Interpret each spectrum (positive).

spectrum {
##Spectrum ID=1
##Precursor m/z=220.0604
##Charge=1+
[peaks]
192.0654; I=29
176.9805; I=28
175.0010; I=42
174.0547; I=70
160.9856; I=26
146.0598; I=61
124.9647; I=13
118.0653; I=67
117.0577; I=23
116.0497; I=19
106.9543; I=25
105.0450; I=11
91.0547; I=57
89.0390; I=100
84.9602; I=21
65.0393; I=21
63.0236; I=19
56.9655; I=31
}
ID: C11H10NO4+; most likely C11H9NO4 as [M+H]+. No structure assigned. Observed at 254 s.
Fragment ions: m/z 63.0236 C5H3+ | m/z 65.0393 C5H5+ | m/z 89.0390 C7H5+ | m/z 91.0547 C7H7+ | m/z 116.0497 C8H6N+ | m/z 117.0577 C8H7N+• | m/z 118.0653 C8H8N+ | m/z 146.0598 C9H8NO+ loss of C2H2O3 | m/z 174.0547 C10H8NO2+ loss of CH2O2 | m/z 192.0654 C10H10NO3+ loss of CO

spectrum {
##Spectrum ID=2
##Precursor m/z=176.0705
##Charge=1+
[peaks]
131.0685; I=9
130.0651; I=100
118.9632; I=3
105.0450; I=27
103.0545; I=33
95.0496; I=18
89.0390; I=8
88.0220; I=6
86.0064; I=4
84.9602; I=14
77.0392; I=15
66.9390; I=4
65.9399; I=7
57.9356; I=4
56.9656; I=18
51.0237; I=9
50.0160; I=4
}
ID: C10H10NO2+; most likely C10H9NO2 as [M+H]+. No structure assigned. Observed at 223 s.
Fragment ions: m/z 51.0237 C4H3+ | m/z 77.0392 C6H5+ loss of C4H5NO2 | m/z 89.0390 C7H5+ loss of C3H5NO2 | m/z 95.0496 C6H7O+ loss of C4H3NO | m/z 103.0545 C8H7+ loss of C2H3NO2 | m/z 130.0651 C9H8N+ loss of CH2O2
Structure candidates for C10H9NO2 [M+H]+, most likely first: Indole-3-acetic acid, O=C(O)Cc1c[nH]c2ccccc12 0.22 | 2-Methylquinoline-3,4-diol, Cc1nc2ccccc2c(O)c1O 0.03 | other 0.75

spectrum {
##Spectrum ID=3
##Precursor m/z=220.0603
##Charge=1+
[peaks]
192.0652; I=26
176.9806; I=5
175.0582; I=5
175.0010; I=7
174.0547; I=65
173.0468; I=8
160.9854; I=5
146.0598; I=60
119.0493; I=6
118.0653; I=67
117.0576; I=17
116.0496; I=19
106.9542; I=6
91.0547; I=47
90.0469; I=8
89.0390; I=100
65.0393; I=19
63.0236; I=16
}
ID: C11H10NO4+; most likely C11H9NO4 as [M+H]+. No structure assigned. Observed at 250 s.
Fragment ions: m/z 63.0236 C5H3+ | m/z 65.0393 C5H5+ | m/z 89.0390 C7H5+ | m/z 91.0547 C7H7+ | m/z 116.0496 C8H6N+ | m/z 117.0576 C8H7N+• | m/z 118.0653 C8H8N+ | m/z 119.0493 C8H7O+ | m/z 146.0598 C9H8NO+ loss of C2H2O3 | m/z 174.0547 C10H8NO2+ loss of CH2O2 | m/z 192.0652 C10H10NO3+ loss of CO

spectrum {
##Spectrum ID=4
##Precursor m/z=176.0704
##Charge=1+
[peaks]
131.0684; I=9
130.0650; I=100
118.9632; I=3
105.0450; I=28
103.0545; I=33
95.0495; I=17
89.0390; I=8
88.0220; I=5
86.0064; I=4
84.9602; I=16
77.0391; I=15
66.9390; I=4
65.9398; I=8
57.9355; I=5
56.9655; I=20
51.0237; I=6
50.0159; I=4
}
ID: C10H10NO2+; most likely C10H9NO2 as [M+H]+. No structure assigned. Observed at 225 s.
Fragment ions: m/z 51.0237 C4H3+ | m/z 77.0391 C6H5+ loss of C4H5NO2 | m/z 89.0390 C7H5+ loss of C3H5NO2 | m/z 95.0495 C6H7O+ loss of C4H3NO | m/z 103.0545 C8H7+ loss of C2H3NO2 | m/z 130.0650 C9H8N+ loss of CH2O2
Structure candidates for C10H9NO2 [M+H]+, most likely first: Indole-3-acetic acid, O=C(O)Cc1c[nH]c2ccccc12 0.26 | other 0.74

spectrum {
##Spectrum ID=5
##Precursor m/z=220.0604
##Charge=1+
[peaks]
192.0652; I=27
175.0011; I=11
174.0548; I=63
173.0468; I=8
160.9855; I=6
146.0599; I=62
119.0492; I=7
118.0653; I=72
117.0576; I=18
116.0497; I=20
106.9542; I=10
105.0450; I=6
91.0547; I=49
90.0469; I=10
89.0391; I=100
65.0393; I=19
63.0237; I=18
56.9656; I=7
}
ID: C11H10NO4+; most likely C11H9NO4 as [M+H]+. No structure assigned. Observed at 252 s.
Fragment ions: m/z 63.0237 C5H3+ | m/z 65.0393 C5H5+ | m/z 89.0391 C7H5+ | m/z 90.0469 C7H6+• | m/z 91.0547 C7H7+ | m/z 116.0497 C8H6N+ | m/z 117.0576 C8H7N+• | m/z 118.0653 C8H8N+ | m/z 119.0492 C8H7O+ | m/z 146.0599 C9H8NO+ loss of C2H2O3 | m/z 174.0548 C10H8NO2+ loss of CH2O2 | m/z 192.0652 C10H10NO3+ loss of CO

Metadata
Preparation in this study: Urine centrifuged, diluted 1:5 (ESI+) or 1:2 (ESI-) with water; UHPLC Hypersil Gold C18, water/methanol formic acid gradient; Q Exactive, full MS and data-dependent MS/MS.
Run type: pooled QC
Method: reversed-phase C18 LC, Q Exactive, data-dependent MS/MS
Data set: MetaboLights MTBLS946 - GNPS Urinary metabolomics reveals kynurenine pathway perturbation in newborns with transposition of great arteries after surgical repair.
